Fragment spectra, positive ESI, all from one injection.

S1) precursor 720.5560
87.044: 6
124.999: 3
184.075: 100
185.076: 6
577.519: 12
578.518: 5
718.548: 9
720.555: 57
Fragments: 578.518 C36H68NO4+, 184.075 C5H15NO4P+, 87.044 C4H7O2+. Lipid: PC 31:0 (C39H78NO8P, [M+H]+). Only the total of carbons and double bonds is known. Observed at 593 s.

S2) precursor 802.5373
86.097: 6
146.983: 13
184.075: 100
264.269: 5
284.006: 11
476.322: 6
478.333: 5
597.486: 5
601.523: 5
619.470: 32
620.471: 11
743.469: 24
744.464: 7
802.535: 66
Peaks explained: 744.464 C40H68NNaO8P+, 743.469 C41H69NaO8P+, 146.983 C2H5NaO4P+, 86.097 C5H12N+. Ion formula C44H78NNaO8P+; adduct and structure open. Observed at 634 s.

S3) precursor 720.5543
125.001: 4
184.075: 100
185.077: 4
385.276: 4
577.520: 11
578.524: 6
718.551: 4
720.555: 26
Fragments are those of a phosphatidylcholine. Mass fits PC 31:0, C39H78NO8P, as [M+H]+. Observed at 597 s.

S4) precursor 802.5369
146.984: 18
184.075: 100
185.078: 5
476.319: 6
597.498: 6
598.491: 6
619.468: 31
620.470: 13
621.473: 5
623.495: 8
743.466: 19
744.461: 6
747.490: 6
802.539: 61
Fragments: 744.461 C40H68NNaO8P+, 743.466 C41H69NaO8P+, 597.498 C34H71NaO4P+. Ion formula C44H78NNaO8P+; adduct and structure open. Observed at 635 s.

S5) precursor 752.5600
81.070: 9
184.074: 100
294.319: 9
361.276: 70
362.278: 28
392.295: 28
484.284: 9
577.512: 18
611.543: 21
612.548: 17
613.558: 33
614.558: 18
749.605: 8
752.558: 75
Main product ions: 613.558 C41H73O3+, 611.543 C41H71O3+, 361.276 C23H37O3+, 184.074 C5H15NO4P+. Ion formula C43H79NO7P+; adduct and structure open. Observed at 590 s.

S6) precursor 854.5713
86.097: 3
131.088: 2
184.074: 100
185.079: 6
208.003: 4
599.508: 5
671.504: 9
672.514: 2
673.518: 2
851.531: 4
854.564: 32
Peaks explained: 599.508 C39H67O4+, 184.074 C5H15NO4P+. [M+H]+ of PC 42:10, C50H80NO8P (rule-based lipid annotation). Sum composition; the individual chains are not resolved. Observed at 613 s.

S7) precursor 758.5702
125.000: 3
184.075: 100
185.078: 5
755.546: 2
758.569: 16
Lipid: PC 34:2 (C42H80NO8P, [M+H]+). Observed at 603 s.

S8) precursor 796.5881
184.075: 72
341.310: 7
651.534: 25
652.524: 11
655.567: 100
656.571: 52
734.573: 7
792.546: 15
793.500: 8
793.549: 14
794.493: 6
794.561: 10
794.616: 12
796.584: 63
Ion formula C45H83NO8P+; adduct and structure open. Observed at 651 s.

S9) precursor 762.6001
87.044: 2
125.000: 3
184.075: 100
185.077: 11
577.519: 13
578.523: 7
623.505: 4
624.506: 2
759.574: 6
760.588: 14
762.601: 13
Fragments: 623.505 C34H72O7P+, 577.519 C37H69O4+, 184.075 C5H15NO4P+. PC 34:0, C42H84NO8P, [M+H]+; phosphatidylcholine by its class-specific fragments. Observed at 630 s.

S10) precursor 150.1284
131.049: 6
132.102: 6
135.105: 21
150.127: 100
Ion formula C10H16N+; adduct and structure open. Observed at 670 s.

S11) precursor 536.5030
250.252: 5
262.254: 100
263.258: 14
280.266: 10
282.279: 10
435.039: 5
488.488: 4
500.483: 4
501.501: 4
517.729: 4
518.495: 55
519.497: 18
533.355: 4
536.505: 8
Main product ions: 518.495 C34H64NO2+, 282.279 C18H36NO+, 280.266 C18H34NO+, 262.254 C18H32N+. C34H66NO3+; most likely C34H65NO3 as [M+H]+. No structure assigned. Likely class: Sphingolipids. Observed at 677 s.

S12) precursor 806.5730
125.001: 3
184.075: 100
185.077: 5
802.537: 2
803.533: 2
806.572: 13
Fragments are those of a phosphatidylcholine. Mass fits PC 38:6, C46H80NO8P, as [M+H]+. Observed at 654 s.

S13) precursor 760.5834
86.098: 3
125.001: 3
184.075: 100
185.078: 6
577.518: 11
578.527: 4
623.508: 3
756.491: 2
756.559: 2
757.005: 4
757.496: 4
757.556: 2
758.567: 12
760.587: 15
Lipid: PC 34:1 (C42H82NO8P, [M+H]+). Sum composition; the individual chains are not resolved. Observed at 623 s.

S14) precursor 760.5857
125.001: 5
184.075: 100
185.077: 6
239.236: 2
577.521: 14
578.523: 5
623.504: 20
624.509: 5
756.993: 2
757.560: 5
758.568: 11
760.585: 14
Fragments: 577.521 C37H69O4+, 184.075 C5H15NO4P+, 125.001 C2H6O4P+. PC 34:1, C42H82NO8P, [M+H]+; phosphatidylcholine by its class-specific fragments. Observed at 641 s.

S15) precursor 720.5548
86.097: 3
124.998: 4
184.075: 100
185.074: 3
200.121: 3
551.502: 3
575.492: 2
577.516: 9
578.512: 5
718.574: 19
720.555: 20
phosphatidylcholine; PC 31:0; C39H78NO8P; [M+H]+. Sum composition; the individual chains are not resolved. Observed at 610 s.

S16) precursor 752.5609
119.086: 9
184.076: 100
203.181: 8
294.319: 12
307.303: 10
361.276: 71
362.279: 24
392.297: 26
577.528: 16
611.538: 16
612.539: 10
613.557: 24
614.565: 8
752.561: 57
Peaks explained: 613.557 C41H73O3+, 612.539 C40H70NO3+, 361.276 C23H37O3+, 294.319 C20H40N+. Ion formula C43H79NO7P+; adduct and structure open. Observed at 591 s.

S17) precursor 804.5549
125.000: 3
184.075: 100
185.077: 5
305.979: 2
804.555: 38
Level 3: PC 38:7 | C46H78NO8P | [M+H]+. Observed at 609 s.

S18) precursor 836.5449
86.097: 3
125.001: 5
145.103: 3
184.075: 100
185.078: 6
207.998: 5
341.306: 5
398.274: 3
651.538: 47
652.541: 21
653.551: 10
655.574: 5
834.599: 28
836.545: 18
Peaks explained: 655.574 C43H75O4+, 341.306 C21H41O3+. phosphatidylserine; PS 40:6; C46H78NO10P; [M+H]+. Observed at 623 s.

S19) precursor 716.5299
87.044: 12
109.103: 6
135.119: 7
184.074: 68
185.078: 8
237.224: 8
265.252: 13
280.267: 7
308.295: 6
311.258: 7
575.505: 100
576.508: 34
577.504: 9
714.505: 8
Main product ions: 575.505 C37H67O4+, 265.252 C18H33O+, 184.074 C5H15NO4P+. Ion formula C39H75NO8P+; adduct and structure open. Observed at 674 s.

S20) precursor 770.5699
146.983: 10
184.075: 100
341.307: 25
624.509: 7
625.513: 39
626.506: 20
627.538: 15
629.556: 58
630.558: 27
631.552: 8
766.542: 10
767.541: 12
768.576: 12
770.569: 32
Assigned ions: 629.556 C41H73O4+, 184.075 C5H15NO4P+. Ion formula C43H81NO8P+; adduct and structure open. Observed at 651 s.

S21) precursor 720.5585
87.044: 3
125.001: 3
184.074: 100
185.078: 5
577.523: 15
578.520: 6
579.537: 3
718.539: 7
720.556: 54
Assigned ions: 578.520 C36H68NO4+, 577.523 C37H69O4+, 184.074 C5H15NO4P+. phosphatidylcholine; PC 31:0; C39H78NO8P; [M+H]+. Observed at 591 s.

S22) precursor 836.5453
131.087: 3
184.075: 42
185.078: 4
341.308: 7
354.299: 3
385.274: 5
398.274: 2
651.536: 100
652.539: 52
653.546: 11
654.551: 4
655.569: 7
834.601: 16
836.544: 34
Assigned ions: 655.569 C43H75O4+, 341.308 C21H41O3+. phosphatidylserine; PS 40:6; C46H78NO10P; [M+H]+. Observed at 586 s.

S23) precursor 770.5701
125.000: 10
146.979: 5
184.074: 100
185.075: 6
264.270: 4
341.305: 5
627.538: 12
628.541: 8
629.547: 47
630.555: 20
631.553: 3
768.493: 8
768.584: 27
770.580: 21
Ion formula C43H81NO8P+; adduct and structure open. Observed at 612 s.

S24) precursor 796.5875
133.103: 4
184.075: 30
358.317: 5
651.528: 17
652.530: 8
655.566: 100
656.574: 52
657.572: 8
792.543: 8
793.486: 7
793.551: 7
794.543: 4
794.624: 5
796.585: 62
Peaks explained: 656.574 C39H79NO4P+, 133.103 C10H13+. Ion formula C45H83NO8P+; adduct and structure open. Observed at 658 s.

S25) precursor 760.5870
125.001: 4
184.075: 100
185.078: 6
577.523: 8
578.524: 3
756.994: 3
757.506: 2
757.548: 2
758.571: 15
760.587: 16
Fragments: 577.523 C37H69O4+, 184.075 C5H15NO4P+. PC 34:1, C42H82NO8P, [M+H]+; phosphatidylcholine by its class-specific fragments. Sum composition; the individual chains are not resolved. Observed at 624 s.

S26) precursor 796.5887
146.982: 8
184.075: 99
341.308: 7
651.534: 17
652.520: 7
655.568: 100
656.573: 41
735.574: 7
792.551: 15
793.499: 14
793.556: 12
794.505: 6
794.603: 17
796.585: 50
Fragments: 655.568 C43H75O4+, 341.308 C21H41O3+. Ion formula C45H83NO8P+; adduct and structure open. Observed at 650 s.

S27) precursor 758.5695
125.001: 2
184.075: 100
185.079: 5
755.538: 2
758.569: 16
Lipid: PC 34:2 (C42H80NO8P, [M+H]+). Sum composition; the individual chains are not resolved. Observed at 602 s.

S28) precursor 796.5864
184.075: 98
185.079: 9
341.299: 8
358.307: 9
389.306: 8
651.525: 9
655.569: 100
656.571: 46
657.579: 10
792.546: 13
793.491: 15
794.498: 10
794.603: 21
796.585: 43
Main product ions: 655.569 C43H75O4+, 389.306 C25H41O3+. Ion formula C45H83NO8P+; adduct and structure open. Observed at 649 s.

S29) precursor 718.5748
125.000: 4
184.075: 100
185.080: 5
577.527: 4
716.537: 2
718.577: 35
Assigned ions: 184.075 C5H15NO4P+, 125.000 C2H6O4P+. [M+H]+ of PC O-32:1, C40H80NO7P (rule-based lipid annotation). Observed at 623 s.

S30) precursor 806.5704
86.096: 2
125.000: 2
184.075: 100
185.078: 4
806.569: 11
[M+H]+ of PC 38:6, C46H80NO8P (rule-based lipid annotation). Observed at 656 s.

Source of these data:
Organism: Mus musculus
Acquired on: maXis
Sample: material: fetal brain; treatment: poly I:C, no Streptococcus
Project: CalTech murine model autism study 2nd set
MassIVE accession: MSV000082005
